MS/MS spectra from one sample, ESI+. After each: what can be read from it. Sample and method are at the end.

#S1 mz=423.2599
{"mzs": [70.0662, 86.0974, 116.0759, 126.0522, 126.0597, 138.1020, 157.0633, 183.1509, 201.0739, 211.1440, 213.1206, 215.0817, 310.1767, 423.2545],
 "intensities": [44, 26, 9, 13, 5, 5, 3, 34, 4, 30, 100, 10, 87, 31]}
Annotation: C21H35N4O5+; most likely C21H34N4O5 as [M+H]+. No structure assigned. Retention 3.4 min.
Ranked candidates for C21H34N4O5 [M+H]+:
CC(C)CC(N)C(=O)N1CCCC1C(=O)N1CCCC1C(=O)N1CCCC1C(=O)O (in silico) (12%)
CCC(C)C(N)C(=O)N1CCCC1C(=O)N1CCCC1C(=O)N1CCCC1C(=O)O (in silico) (9%)
not listed (79%)

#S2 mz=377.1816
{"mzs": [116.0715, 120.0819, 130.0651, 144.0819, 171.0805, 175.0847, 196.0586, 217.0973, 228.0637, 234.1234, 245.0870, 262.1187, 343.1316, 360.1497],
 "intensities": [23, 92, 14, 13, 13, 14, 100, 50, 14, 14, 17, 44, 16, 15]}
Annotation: Assigned ions: 262.1187 C13H16N3O3+, 217.0973 C12H13N2O2+, 120.0819 C8H10N+. C18H25N4O5+; most likely C18H24N4O5 as [M+H]+. No structure assigned. Retention 3.4 min.
Ranked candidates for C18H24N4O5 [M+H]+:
Phe-Asn-Pro, NC(=O)CC(NC(=O)C(N)Cc1ccccc1)C(=O)N1CCCC1C(=O)O (49%)
not listed (51%)

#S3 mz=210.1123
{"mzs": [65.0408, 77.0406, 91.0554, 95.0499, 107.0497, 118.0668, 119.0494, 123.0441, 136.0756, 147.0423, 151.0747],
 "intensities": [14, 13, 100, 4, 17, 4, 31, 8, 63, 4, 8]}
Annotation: C11H15NO3, seen as [M+H]+; assigned to Tyrosine ethyl ester, CCOC(=O)C(N)Cc1ccc(O)cc1. Class: Carboxylic acids and derivatives. Retention 3.4 min.
Ranked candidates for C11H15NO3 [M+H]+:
Tyrosine ethyl ester, CCOC(=O)C(N)Cc1ccc(O)cc1 (91%)
not listed (9%)

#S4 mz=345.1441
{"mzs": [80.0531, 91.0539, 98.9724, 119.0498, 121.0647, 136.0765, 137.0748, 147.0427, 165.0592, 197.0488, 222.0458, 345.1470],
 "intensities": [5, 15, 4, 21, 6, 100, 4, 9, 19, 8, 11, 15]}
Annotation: [M+H]+ of C18H20N2O5. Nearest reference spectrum Tyr-Tyr, NC(Cc1ccc(O)cc1)C(O)=NC(Cc1ccc(O)cc1)C(=O)O; the fit is partial, so an isomer is as likely. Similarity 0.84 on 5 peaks. Retention 3.5 min.

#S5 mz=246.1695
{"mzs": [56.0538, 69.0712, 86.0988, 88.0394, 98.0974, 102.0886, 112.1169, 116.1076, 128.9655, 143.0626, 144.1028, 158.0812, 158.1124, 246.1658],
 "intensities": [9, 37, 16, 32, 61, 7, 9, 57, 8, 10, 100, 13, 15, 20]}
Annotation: Ion formula C12H24NO4+; adduct and structure open. Retention 3.5 min.

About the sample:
Source given for the study: vinegar
Acquired on: Agilent 5977B,  TripleTOF5600
Material: commercial vinegar
Data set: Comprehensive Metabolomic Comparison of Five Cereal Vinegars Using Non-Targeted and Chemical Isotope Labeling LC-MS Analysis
